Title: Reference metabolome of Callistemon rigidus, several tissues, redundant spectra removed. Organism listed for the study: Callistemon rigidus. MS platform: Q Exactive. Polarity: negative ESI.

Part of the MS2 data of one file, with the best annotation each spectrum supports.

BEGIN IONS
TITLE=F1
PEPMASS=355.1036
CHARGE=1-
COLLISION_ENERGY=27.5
79.055 26
95.050 64 C6H7O-
105.035 34
113.098 34
122.038 24
123.045 219 C7H7O2-
142.998 26
149.025 55 C8H5O3-
149.097 56 C10H13O-
150.069 26
151.077 78 C9H11O2-
178.064 132 C10H10O3-•
181.087 170 C10H13O3-
191.035 85 C10H7O4-
193.087 999 C11H13O3-
194.090 57
206.059 174 C11H10O4-•
221.082 48 C12H13O4-
234.053 44
251.093 23
295.082 20
355.103 351 C16H19O9- (precursor)
END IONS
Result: C16H19O9-; most likely C16H20O9 as [M-H]-. No structure assigned.

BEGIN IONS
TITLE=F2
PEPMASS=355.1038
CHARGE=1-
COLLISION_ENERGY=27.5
71.014 10
121.029 21
125.024 24
133.030 22
134.037 678 C8H6O2-•
135.040 26
137.024 108 C7H5O3-
139.040 30
149.061 171 C9H9O2-
175.040 10
178.027 355 C9H6O4-•
179.030 14
193.051 999 C10H9O4-
194.053 37
355.103 17 C16H19O9- (precursor)
END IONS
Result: [M-H]- of C16H20O9: Feruloyl Hexoside, COc1cc(C=CC(=O)OC2OC(CO)C(O)C(O)C2O)ccc1O, or an isomer much like it. Likely class: Cinnamic acids and derivatives.
Possible structures for C16H20O9 [M-H]- (probability): Feruloyl Hexoside, COc1cc(C=CC(=O)OC2OC(CO)C(O)C(O)C2O)ccc1O (0.41); something else (0.59)

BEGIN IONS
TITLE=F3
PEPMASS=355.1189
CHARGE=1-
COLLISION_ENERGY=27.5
224.048 31
225.055 12
238.064 21
239.071 21
241.088 18
253.087 14
266.059 15
267.065 15
269.082 451 C16H13O4-
270.086 39
280.038 15
281.082 41 C17H13O4-
284.105 37
296.069 21
297.077 395 C17H13O5-
298.080 54
312.101 77
325.072 301 C18H13O6-
326.076 38
340.095 999 C19H16O6-•
341.098 101
355.119 900 C20H19O6- (precursor)
END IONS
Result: C20H19O6-; most likely C20H20O6 as [M-H]-. No structure assigned.
Possible structures for C20H20O6 [M-H]- (probability): COc1cc(-c2oc3c(OC)cc(CCCO)cc3c2C=O)ccc1O (0.15); something else (0.85)

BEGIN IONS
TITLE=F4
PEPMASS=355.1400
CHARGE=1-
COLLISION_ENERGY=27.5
79.055 35
81.035 91 C5H5O-
87.045 104 C4H7O2-
123.045 999 C7H7O2-
124.049 48
125.097 73 C8H13O-
134.038 12
147.045 31
149.097 57 C10H13O-
189.056 10
193.050 18
193.087 604 C11H13O3-
194.091 33
217.087 18
END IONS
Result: C17H23O8-; most likely C17H24O8 as [M-H]-. No structure assigned.
Possible structures for C17H24O8 [M-H]- (probability): CCCC(=O)Cc1cc(O)cc(OC2OC(CO)C(O)C(O)C2O)c1 (in silico) (0.08); CCCC(=O)c1c(C)cc(OC2OC(CO)C(O)C(O)C2O)cc1O (in silico) (0.04); something else (0.88)

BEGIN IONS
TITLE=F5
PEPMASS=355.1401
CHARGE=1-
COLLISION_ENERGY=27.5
79.055 21
95.050 28
105.035 34
113.098 17
122.037 24
123.045 193 C7H7O2-
142.999 13
149.025 58 C8H5O3-
149.097 47 C10H13O-
150.069 12
151.077 45 C9H11O2-
178.064 62
181.087 94 C10H13O3-
191.035 46 C10H7O4-
193.087 999 C11H13O3-
194.091 58
206.059 88
217.087 12
221.082 28
234.053 25
235.098 14
277.073 12
END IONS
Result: C17H23O8-; most likely C17H24O8 as [M-H]-. No structure assigned.

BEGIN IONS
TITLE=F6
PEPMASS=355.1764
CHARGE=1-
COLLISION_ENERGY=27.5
57.035 104 C3H5O-
69.035 30
81.035 86 C5H5O-
83.050 242 C5H7O-
95.050 43 C6H7O-
97.066 166 C6H9O-
109.066 34
111.082 99 C7H11O-
123.082 147 C8H11O-
125.097 999 C8H13O-
126.101 38
137.061 188 C8H9O2-
155.072 270 C8H11O3-
169.087 59 C9H13O3-
173.118 405 C9H17O3-
187.098 164 C9H15O4-
197.119 30
282.053 27
311.093 29
311.187 156 C17H27O5-
340.058 38
355.176 956 C18H27O7- (precursor)
END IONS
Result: C18H27O7-; most likely C18H28O7 as [M-H]-. No structure assigned.

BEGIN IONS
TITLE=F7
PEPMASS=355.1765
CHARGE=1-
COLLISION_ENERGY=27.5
57.035 71 C3H5O-
69.035 20
71.050 16
83.050 29
95.050 26
97.066 167 C6H9O-
111.082 77 C7H11O-
123.082 134 C8H11O-
125.097 999 C8H13O-
126.101 36
131.072 20
167.071 22
169.087 30
177.056 21
187.098 259 C9H15O4-
197.119 192 C11H17O3-
281.082 21
311.128 21
311.187 117 C17H27O5-
312.190 16
337.165 15
355.176 481 C18H27O7- (precursor)
END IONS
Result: C18H27O7-; most likely C18H28O7 as [M-H]-. No structure assigned.

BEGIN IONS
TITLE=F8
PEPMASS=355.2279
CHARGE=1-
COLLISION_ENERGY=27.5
69.059 85
122.037 95 C7H6O2-•
135.045 259 C8H7O2-
149.097 91 C10H13O-
161.097 69 C11H13O-
163.076 34 C10H11O2-
163.113 500 C11H15O-
164.085 133 C10H12O2-•
165.092 85 C10H13O2-
177.092 630 C11H13O2-
178.100 202 C11H14O2-•
179.108 806 C11H15O2-
180.111 51
191.108 135 C12H15O2-
193.087 108 C11H13O3-
298.158 512 C19H22O3-•
299.161 52
337.218 426 C23H29O2-
338.224 51
340.204 802 C22H28O3-•
341.207 79
355.228 999 C23H31O3- (precursor)
END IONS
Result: C23H31O3-; most likely C23H32O3 as [M-H]-. No structure assigned.

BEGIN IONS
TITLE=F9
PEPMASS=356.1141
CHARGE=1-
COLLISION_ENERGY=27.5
65.999 42 C3NO-
109.030 41 C6H5O2-
121.030 25 C7H5O2-
132.046 35 C8H6NO-
134.025 20 C7H4NO2-
135.045 20 C8H7O2-
136.017 36
137.025 439 C7H5O3-
147.033 22
151.040 65 C8H7O3-
158.061 49 C10H8NO-
160.040 48 C9H6NO2-
161.048 23
176.035 26 C9H6NO3-
186.056 107 C11H8NO2-
187.064 42
190.064 118 C11H10O3-•
204.030 37 C10H6NO4-
296.069 26
311.092 45 C18H15O5-
326.116 32
356.114 999 C19H18NO6- (precursor)
END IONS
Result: C19H18NO6-; most likely C19H19NO6 as [M-H]-. No structure assigned.

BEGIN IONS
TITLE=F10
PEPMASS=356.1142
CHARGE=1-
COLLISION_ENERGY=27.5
65.999 38 C3NO-
108.022 35
109.030 42 C6H5O2-
130.066 24 C9H8N-
132.045 24 C8H6NO-
134.025 22 C7H4NO2-
134.037 30
135.045 26 C8H7O2-
136.017 36
137.025 514 C7H5O3-
151.040 61 C8H7O3-
158.061 67 C10H8NO-
160.040 45 C9H6NO2-
161.048 29
186.056 105 C11H8NO2-
187.064 36
190.064 112 C11H10O3-•
204.030 49 C10H6NO4-
296.069 31
311.093 47 C18H15O5-
326.115 30
356.114 999 C19H18NO6- (precursor)
END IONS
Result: C19H18NO6-; most likely C19H19NO6 as [M-H]-. No structure assigned.

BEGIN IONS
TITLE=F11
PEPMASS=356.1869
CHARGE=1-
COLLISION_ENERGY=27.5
51.921 5
65.998 13 C3NO-
68.998 5
108.022 10
112.004 16 C4H2NO3-
121.030 17 C7H5O2-
122.038 36 C7H6O2-•
123.046 10 C7H7O2-
126.992 5
135.046 10 C8H7O2-
137.061 8
148.940 5
162.983 5
165.043 5
283.170 6
284.202 21 C19H26NO-
285.186 231 C19H25O2-
286.190 32
313.184 6
356.187 999 C21H26NO4- (precursor)
END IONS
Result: C21H26NO4-; most likely C21H27NO4 as [M-H]-. No structure assigned.

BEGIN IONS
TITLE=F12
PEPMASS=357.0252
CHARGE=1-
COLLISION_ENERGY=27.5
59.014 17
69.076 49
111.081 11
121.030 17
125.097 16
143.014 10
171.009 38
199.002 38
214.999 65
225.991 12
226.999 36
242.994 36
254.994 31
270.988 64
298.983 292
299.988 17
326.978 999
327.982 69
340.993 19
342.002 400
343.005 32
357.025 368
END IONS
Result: C17H9O9-; most likely C17H10O9 as [M-H]-. No structure assigned. Likely class: Tannins.
